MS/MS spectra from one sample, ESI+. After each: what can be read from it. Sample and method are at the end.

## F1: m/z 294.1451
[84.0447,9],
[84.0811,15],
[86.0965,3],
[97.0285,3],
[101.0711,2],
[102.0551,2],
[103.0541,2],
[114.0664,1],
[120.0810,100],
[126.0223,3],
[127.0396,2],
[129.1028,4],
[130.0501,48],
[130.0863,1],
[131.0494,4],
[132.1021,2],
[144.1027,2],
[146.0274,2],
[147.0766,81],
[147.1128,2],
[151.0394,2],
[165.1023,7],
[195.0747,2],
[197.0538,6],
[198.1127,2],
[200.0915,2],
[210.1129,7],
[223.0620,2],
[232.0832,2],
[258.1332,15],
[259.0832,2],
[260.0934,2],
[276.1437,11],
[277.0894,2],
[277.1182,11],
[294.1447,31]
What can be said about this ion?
C14H19N3O4, [M+H]+: Phe-Gln or an isomer (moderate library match). NC(=O)CCC(NC(=O)C(N)Cc1ccccc1)C(=O)O. RT = 49 s.
Assigned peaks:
84.0447 C4H6NO+
84.0811 C5H10N+
86.0965 C5H12N+
101.0711 C4H9N2O+
120.0810 C8H10N+
129.1028 C6H13N2O+
130.0501 C5H8NO3+
130.0863 C6H12NO2+
131.0494 C9H7O+
147.0766 C5H11N2O3+
147.1128 C6H15N2O2+
165.1023 C9H13N2O+
277.1182 C14H17N2O4+ loss of NH3
294.1447 precursor

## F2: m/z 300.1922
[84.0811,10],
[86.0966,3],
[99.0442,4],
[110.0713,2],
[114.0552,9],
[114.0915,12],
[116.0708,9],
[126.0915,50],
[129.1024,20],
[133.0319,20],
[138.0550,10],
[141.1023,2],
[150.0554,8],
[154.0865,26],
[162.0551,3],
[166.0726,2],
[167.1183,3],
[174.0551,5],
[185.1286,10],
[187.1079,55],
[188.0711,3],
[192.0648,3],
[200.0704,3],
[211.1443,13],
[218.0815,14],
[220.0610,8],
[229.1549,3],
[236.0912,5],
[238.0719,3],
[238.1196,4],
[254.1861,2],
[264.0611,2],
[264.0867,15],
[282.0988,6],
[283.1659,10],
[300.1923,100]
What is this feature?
C14H26N3O4+; most likely C14H25N3O4 as [M+H]+. No structure assigned. Estimated probability 0.95. RT = 49 s.
Assigned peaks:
84.0811 C5H10N+
86.0966 C5H12N+
99.0442 C5H7O2+
110.0713 C5H8N3+
114.0552 C5H8NO2+
114.0915 C6H12NO+
116.0708 C5H10NO2+
126.0915 C7H12NO+
129.1024 C6H13N2O+
138.0550 C7H8NO2+
141.1023 C7H13N2O+
150.0554 C8H8NO2+
154.0865 C8H12NO2+
162.0551 C9H8NO2+
167.1183 C9H15N2O+
185.1286 C9H17N2O2+
187.1079 C8H15N2O3+
211.1443 C11H19N2O2+ loss of C3H7NO2
229.1549 C11H21N2O3+ loss of C3H5NO
238.1196 C11H16N3O3+ loss of C3H10O
254.1861 C13H24N3O2+ loss of CH2O2
283.1659 C14H23N2O4+ loss of NH3
300.1923 precursor

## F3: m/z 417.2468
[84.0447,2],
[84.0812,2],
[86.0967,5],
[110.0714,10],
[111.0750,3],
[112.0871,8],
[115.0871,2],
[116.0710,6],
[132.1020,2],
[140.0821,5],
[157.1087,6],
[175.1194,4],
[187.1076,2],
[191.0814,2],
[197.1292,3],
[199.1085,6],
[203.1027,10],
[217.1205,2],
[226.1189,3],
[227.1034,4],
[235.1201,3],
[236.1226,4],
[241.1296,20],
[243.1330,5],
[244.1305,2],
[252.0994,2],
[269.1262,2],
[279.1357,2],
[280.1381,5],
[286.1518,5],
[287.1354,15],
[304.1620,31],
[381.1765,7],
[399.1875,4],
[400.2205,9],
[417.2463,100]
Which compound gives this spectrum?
C17H33N6O6+; most likely C17H32N6O6 as [M+H]+. No structure assigned. Estimated probability 0.96. RT = 50 s.
Assigned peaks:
84.0447 C4H6NO+
84.0812 C5H10N+
86.0967 C5H12N+
110.0714 C5H8N3+
112.0871 C5H10N3+
115.0871 C5H11N2O+
116.0710 C5H10NO2+
132.1020 C6H14NO2+
140.0821 C6H10N3O+
157.1087 C6H13N4O+
175.1194 C6H15N4O2+
187.1076 C8H15N2O3+
191.0814 C10H11N2O2+
197.1292 C10H17N2O2+
199.1085 C9H15N2O3+
203.1027 C8H15N2O4+
217.1205 C10H13N6+
226.1189 C10H16N3O3+
235.1201 C13H17NO3+•
241.1296 C10H17N4O3+
286.1518 C11H20N5O4+
287.1354 C11H19N4O5+
304.1620 C11H22N5O5+
400.2205 C17H30N5O6+ loss of NH3
417.2463 precursor

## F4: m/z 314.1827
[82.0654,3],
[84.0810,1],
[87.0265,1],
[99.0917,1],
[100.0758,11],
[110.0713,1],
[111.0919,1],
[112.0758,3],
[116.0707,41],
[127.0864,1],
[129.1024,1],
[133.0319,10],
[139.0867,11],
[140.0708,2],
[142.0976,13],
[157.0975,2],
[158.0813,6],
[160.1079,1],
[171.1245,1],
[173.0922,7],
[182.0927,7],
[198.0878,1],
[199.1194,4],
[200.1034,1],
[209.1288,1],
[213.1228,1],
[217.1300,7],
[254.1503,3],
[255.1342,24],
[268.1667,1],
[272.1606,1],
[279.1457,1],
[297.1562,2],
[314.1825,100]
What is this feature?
C13H24N5O4+; most likely C13H23N5O4 as [M+H]+. No structure assigned. Class: Carboxylic acids and derivatives. Estimated probability 1.00. RT = 50 s.
Ranked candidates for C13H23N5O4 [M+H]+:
NC(N)=NCCCCC(=O)NCC(=O)N1CCCC1C(=O)O (in silico): 20%
none of these: 80%
Assigned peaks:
82.0654 C5H8N+
100.0758 C5H10NO+
112.0758 C6H10NO+
116.0707 C5H10NO2+
139.0867 C7H11N2O+
142.0976 C6H12N3O+
158.0813 C7H12NO3+
173.0922 C7H13N2O3+
182.0927 C8H12N3O2+
199.1194 C8H15N4O2+
217.1300 C8H17N4O3+ loss of C5H7NO
254.1503 C12H20N3O3+ loss of CH4N2O
255.1342 C12H19N2O4+ loss of CH5N3
297.1562 C13H21N4O4+ loss of NH3
314.1825 precursor

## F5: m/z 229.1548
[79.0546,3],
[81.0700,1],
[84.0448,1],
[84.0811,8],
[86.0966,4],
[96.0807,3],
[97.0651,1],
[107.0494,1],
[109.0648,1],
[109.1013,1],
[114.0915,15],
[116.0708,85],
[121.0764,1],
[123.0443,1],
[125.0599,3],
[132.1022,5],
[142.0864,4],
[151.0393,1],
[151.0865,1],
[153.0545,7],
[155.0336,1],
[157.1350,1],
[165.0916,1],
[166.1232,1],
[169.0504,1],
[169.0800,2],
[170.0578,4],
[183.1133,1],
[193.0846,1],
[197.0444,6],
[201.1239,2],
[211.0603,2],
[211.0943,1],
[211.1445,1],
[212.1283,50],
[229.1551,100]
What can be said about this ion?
Composition C11H21N2O3+; not identified further. Class: Carboxylic acids and derivatives. Estimated probability 1.00. RT = 50 s.
Assigned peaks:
84.0811 C5H10N+
86.0966 C5H12N+
114.0915 C6H12NO+
116.0708 C5H10NO2+
132.1022 C6H14NO2+ loss of C5H7NO
142.0864 C7H12NO2+ loss of C4H9NO
212.1283 C11H18NO3+ loss of NH3
229.1551 precursor

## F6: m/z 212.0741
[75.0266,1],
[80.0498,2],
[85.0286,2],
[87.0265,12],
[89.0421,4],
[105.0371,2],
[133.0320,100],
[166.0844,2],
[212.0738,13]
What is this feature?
C10H14NO2S+; most likely C10H14NO2S as [M]+. No structure assigned. Estimated probability 0.88. RT = 51 s.
Ranked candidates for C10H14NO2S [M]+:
CSCCC(C(=O)O)[n+]1ccccc1 (in silico): 23%
none of these: 77%
Assigned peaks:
87.0265 C4H7S+
89.0421 C4H9S+
133.0320 C5H9O2S+ loss of C5H5N
212.0738 precursor

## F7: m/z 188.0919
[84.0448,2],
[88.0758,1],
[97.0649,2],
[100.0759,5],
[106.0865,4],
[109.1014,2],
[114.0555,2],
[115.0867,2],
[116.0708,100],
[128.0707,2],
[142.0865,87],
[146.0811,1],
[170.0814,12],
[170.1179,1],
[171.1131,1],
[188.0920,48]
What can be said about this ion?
C8H14NO4+; most likely C8H13NO4 as [M+H]+. No structure assigned. Class: Carboxylic acids and derivatives. Estimated probability 0.93. RT = 53 s.
Assigned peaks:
100.0759 C5H10NO+ loss of C3H4O3
116.0708 C5H10NO2+ loss of C3H4O2
142.0865 C7H12NO2+ loss of CH2O2
170.0814 C8H12NO3+ loss of H2O
188.0920 precursor

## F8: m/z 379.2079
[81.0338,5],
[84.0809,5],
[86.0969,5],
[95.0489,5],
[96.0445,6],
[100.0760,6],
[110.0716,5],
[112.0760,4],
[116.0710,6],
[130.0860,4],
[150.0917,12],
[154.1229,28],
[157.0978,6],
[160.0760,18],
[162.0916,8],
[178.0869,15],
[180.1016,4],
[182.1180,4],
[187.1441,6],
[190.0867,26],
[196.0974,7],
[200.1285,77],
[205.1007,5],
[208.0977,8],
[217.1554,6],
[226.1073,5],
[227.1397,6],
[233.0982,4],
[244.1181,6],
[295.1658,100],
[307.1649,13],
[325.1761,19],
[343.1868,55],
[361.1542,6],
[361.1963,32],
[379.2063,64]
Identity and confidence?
C16H31N2O8+; most likely C16H30N2O8 as [M+H]+. No structure assigned. Estimated probability 0.97. RT = 53 s.
Ranked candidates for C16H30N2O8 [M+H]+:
CC(C)C(NC(=O)CCCCNCC(=O)C(O)C(O)C(O)CO)C(=O)O (in silico): 19%
none of these: 81%
Assigned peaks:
81.0338 C5H5O+
84.0809 C5H10N+
86.0969 C5H12N+
95.0489 C6H7O+
96.0445 C5H6NO+
100.0760 C5H10NO+
112.0760 C6H10NO+
116.0710 C5H10NO2+
130.0860 C6H12NO2+
150.0917 C9H12NO+
154.1229 C9H16NO+
157.0978 C7H13N2O2+
160.0760 C10H10NO+
162.0916 C10H12NO+
178.0869 C10H12NO2+
180.1016 C10H14NO2+
187.1441 C9H19N2O2+
190.0867 C11H12NO2+
196.0974 C10H14NO3+
200.1285 C10H18NO3+
208.0977 C11H14NO3+
217.1554 C10H21N2O3+
227.1397 C11H19N2O3+
244.1181 C11H18NO5+
295.1658 C15H23N2O4+ loss of CH8O4
307.1649 C16H23N2O4+ loss of H8O4
325.1761 C16H25N2O5+ loss of 3 H2O
343.1868 C16H27N2O6+ loss of 2 H2O
361.1963 C16H29N2O7+ loss of H2O
379.2063 precursor

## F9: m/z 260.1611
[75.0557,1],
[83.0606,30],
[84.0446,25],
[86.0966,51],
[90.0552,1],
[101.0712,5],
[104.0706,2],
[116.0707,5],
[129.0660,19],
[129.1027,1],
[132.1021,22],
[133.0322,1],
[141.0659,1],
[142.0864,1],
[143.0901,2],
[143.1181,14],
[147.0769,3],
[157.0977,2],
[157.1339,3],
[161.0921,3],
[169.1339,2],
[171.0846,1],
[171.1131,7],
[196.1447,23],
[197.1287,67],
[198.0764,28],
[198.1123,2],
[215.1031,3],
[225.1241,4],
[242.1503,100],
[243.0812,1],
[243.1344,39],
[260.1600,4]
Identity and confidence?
C11H22N3O4+; most likely C11H21N3O4 as [M+H]+. No structure assigned. Class: Carboxylic acids and derivatives. Estimated probability 0.98. RT = 54 s.
Ranked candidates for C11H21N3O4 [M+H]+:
Gln-Ile, CCC(C)C(NC(=O)C(N)CCC(N)=O)C(=O)O: 10%
Gln-Leu, CC(C)CC(NC(=O)C(N)CCC(N)=O)C(=O)O: 6%
none of these: 84%
Assigned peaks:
83.0606 C4H7N2+
84.0446 C4H6NO+
86.0966 C5H12N+
101.0712 C4H9N2O+
116.0707 C5H10NO2+
129.0660 C5H9N2O2+
132.1021 C6H14NO2+
143.1181 C7H15N2O+
171.1131 C8H15N2O2+ loss of C3H7NO2
196.1447 C10H18N3O+ loss of CH2O2 + H2O
197.1287 C10H17N2O2+ loss of CH5NO2
242.1503 C11H20N3O3+ loss of H2O
243.1344 C11H19N2O4+ loss of NH3
260.1600 precursor

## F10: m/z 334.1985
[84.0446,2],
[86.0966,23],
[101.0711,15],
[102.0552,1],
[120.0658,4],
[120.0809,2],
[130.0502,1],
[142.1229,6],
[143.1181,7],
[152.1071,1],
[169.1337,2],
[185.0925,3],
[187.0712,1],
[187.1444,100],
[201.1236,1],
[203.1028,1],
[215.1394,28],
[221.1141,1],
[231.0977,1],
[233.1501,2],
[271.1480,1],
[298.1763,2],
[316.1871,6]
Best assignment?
C14H28N3O6+; most likely C14H27N3O6 as [M+H]+. No structure assigned. Class: Polypeptides. Estimated probability 0.99. RT = 54 s.
Ranked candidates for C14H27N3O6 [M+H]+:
Thr-Leu-Thr, CC(C)CC(NC(=O)C(N)C(C)O)C(=O)NC(C(=O)O)C(C)O: 19%
Thr-Ile-Thr, CCC(C)C(NC(=O)C(N)C(C)O)C(=O)NC(C(=O)O)C(C)O: 11%
none of these: 70%
Assigned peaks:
86.0966 C5H12N+
101.0711 C4H9N2O+
142.1229 C8H16NO+
143.1181 C7H15N2O+
187.1444 C9H19N2O2+
215.1394 C10H19N2O3+
316.1871 C14H26N3O5+ loss of H2O

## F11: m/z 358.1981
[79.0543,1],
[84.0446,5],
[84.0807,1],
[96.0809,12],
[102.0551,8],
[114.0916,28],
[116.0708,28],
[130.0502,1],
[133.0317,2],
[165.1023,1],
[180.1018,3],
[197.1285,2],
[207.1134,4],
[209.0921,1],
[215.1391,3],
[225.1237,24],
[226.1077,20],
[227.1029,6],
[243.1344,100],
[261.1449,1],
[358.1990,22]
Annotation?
C16H28N3O6+; most likely C16H27N3O6 as [M+H]+. No structure assigned. Class: Carboxylic acids and derivatives. Estimated probability 0.99. RT = 55 s.
Ranked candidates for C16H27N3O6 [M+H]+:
NCCCCCC(=O)NC(CCC(=O)O)C(=O)N1CCCC1C(=O)O (in silico): 17%
none of these: 83%
Assigned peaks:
84.0446 C4H6NO+
96.0809 C6H10N+
102.0551 C4H8NO2+
114.0916 C6H12NO+
116.0708 C5H10NO2+
225.1237 C11H17N2O3+
226.1077 C11H16NO4+
227.1029 C10H15N2O4+
243.1344 C11H19N2O4+
358.1990 precursor

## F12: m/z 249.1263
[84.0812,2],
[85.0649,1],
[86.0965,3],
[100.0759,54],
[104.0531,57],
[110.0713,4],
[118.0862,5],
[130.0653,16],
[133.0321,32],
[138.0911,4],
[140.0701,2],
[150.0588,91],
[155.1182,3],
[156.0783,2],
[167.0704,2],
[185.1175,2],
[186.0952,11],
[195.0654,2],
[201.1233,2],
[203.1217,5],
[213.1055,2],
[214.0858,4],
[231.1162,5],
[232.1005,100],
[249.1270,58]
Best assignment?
C10H21N2O3S+; most likely C10H20N2O3S as [M+H]+. No structure assigned. Class: Carboxylic acids and derivatives. Estimated probability 0.99. RT = 57 s.
Ranked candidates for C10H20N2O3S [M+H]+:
2-(5-aminopentanoylamino)-4-methylsulfanylbutanoic acid, CSCCC(NC(=O)CCCCN)C(=O)O: 43%
none of these: 57%
Assigned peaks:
100.0759 C5H10NO+
104.0531 C4H10NS+
118.0862 C5H12NO2+
130.0653 C9H8N+
133.0321 C5H9O2S+
150.0588 C5H12NO2S+ loss of C5H9NO
186.0952 C9H16NOS+ loss of CH5NO2
203.1217 C9H19N2OS+ loss of CH2O2
231.1162 C10H19N2O2S+ loss of H2O
232.1005 C10H18NO3S+ loss of NH3
249.1270 precursor

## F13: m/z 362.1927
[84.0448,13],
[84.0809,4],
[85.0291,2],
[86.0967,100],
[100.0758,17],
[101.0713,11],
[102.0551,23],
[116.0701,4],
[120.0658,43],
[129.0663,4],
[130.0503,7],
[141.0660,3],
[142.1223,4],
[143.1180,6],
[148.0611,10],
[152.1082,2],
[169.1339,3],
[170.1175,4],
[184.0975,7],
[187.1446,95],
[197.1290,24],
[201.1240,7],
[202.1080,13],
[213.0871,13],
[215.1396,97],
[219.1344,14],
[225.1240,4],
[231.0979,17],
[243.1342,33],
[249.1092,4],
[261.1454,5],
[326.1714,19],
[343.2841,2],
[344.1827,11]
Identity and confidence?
C15H28N3O7+; most likely C15H27N3O7 as [M+H]+. No structure assigned. Class: Polypeptides. Estimated probability 0.97. RT = 57 s.
Ranked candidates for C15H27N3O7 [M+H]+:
Leu-Thr-Glu, CC(C)CC(N)C(=O)NC(C(=O)NC(CCC(=O)O)C(=O)O)C(C)O: 12%
Ile-Thr-Glu, CCC(C)C(N)C(=O)NC(C(=O)NC(CCC(=O)O)C(=O)O)C(C)O: 9%
none of these: 79%
Assigned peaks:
84.0448 C4H6NO+
86.0967 C5H12N+
100.0758 C5H10NO+
101.0713 C4H9N2O+
102.0551 C4H8NO2+
116.0701 C5H10NO2+
120.0658 C4H10NO3+
129.0663 C5H9N2O2+
130.0503 C5H8NO3+
142.1223 C8H16NO+
143.1180 C7H15N2O+
148.0611 C5H10NO4+
184.0975 C9H14NO3+
187.1446 C9H19N2O2+
197.1290 C10H17N2O2+
201.1240 C9H17N2O3+
202.1080 C9H16NO4+
213.0871 C9H13N2O4+
215.1396 C10H19N2O3+
219.1344 C9H19N2O4+
225.1240 C11H17N2O3+
231.0979 C9H15N2O5+
243.1342 C11H19N2O4+
249.1092 C9H17N2O6+
261.1454 C11H21N2O5+
326.1714 C15H24N3O5+ loss of 2 H2O
344.1827 C15H26N3O6+ loss of H2O

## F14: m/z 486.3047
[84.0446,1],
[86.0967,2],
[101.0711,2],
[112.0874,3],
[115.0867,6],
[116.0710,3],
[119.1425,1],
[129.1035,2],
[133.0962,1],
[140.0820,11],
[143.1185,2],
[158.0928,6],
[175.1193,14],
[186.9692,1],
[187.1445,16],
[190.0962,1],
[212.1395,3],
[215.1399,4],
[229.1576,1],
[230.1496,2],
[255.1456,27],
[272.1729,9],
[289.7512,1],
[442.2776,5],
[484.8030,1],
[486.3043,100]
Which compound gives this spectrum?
C21H40N7O6+; most likely C21H39N7O6 as [M+H]+. No structure assigned. Class: Polypeptides. Estimated probability 0.94. RT = 58 s.
Assigned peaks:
84.0446 C4H6NO+
86.0967 C5H12N+
101.0711 C4H9N2O+
112.0874 C5H10N3+
115.0867 C5H11N2O+
116.0710 C5H10NO2+
140.0820 C6H10N3O+
143.1185 C7H15N2O+
158.0928 C6H12N3O2+
175.1193 C6H15N4O2+
187.1445 C9H19N2O2+
212.1395 C10H18N3O2+
215.1399 C10H19N2O3+
230.1496 C10H20N3O3+
255.1456 C11H19N4O3+
272.1729 C11H22N5O3+
442.2776 C19H36N7O5+ loss of C2H4O
486.3043 precursor

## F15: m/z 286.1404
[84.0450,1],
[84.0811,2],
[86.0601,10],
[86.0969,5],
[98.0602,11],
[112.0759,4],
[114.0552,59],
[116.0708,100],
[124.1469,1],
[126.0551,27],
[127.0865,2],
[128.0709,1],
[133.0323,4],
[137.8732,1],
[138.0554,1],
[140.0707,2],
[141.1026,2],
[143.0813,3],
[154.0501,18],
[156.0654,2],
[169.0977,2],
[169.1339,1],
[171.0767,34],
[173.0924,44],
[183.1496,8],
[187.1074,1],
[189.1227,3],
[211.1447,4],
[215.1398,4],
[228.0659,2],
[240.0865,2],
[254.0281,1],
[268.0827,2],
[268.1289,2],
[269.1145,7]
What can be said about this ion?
C12H20N3O5+; most likely C12H19N3O5 as [M+H]+. No structure assigned. Class: Carboxylic acids and derivatives. Estimated probability 0.99. RT = 59 s.
Assigned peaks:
86.0601 C4H8NO+
86.0969 C5H12N+
98.0602 C5H8NO+
114.0552 C5H8NO2+
116.0708 C5H10NO2+
126.0551 C6H8NO2+
154.0501 C7H8NO3+
171.0767 C7H11N2O3+
173.0924 C7H13N2O3+
183.1496 C10H19N2O+
269.1145 C12H17N2O5+ loss of NH3

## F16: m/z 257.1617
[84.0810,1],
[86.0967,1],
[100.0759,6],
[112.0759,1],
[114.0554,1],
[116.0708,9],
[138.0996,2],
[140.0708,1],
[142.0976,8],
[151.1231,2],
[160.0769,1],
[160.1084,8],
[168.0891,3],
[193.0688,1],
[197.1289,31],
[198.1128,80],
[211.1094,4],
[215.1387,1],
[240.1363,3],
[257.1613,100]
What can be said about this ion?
C11H21N4O3+; most likely C11H20N4O3 as [M+H]+. No structure assigned. Class: Carboxylic acids and derivatives. Estimated probability 0.96. RT = 60 s.
Ranked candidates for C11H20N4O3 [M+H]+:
N=C(N)NCCCCC(=O)N1CCCC1C(=O)O (in silico): 20%
none of these: 80%
Assigned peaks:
100.0759 C5H10NO+
116.0708 C5H10NO2+
142.0976 C6H12N3O+
160.1084 C6H14N3O2+ loss of C5H7NO
197.1289 C10H17N2O2+ loss of CH4N2O
198.1128 C10H16NO3+ loss of CH5N3
257.1613 precursor

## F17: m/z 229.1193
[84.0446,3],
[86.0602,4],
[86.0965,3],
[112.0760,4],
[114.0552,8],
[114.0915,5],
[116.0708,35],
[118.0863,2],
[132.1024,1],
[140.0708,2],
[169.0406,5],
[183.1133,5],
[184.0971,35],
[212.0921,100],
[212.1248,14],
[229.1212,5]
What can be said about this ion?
C10H17N2O4+; most likely C10H16N2O4 as [M+H]+. No structure assigned. Class: Carboxylic acids and derivatives. Estimated probability 0.95. RT = 60 s.
Ranked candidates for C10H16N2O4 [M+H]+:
NC(=O)CCCC(=O)N1CCCC1C(=O)O (in silico): 21%
none of these: 79%
Assigned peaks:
86.0602 C4H8NO+
112.0760 C6H10NO+
114.0552 C5H8NO2+
114.0915 C6H12NO+
116.0708 C5H10NO2+
183.1133 C9H15N2O2+ loss of CH2O2
184.0971 C9H14NO3+ loss of CH3NO
212.0921 C10H14NO4+ loss of NH3
229.1212 precursor

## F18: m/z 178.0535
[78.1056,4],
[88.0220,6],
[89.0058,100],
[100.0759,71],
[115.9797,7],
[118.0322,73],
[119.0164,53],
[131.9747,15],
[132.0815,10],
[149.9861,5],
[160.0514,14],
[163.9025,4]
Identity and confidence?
C6H12NO3S+; most likely C6H11NO3S as [M+H]+. No structure assigned. Estimated probability 0.97. RT = 61 s.
Ranked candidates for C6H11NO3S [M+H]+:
3-(acetamidomethylsulfanyl)propanoic acid, CC(=O)NCSCCC(=O)O: 14%
none of these: 86%
Assigned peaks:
88.0220 C3H6NS+ loss of C3H6O3
89.0058 C3H5OS+ loss of C3H7NO2
100.0759 C5H10NO+ loss of CH2O2S
115.9797 C3H2NO2S+ loss of C3H10O
118.0322 C4H8NOS+ loss of C2H4O2
119.0164 C4H7O2S+ loss of C2H5NO

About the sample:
Source: Mus musculus
Acquired on: Q Exactive
Sample: material: feces
Project: IHCair BSH mouse fecal QE
Keywords: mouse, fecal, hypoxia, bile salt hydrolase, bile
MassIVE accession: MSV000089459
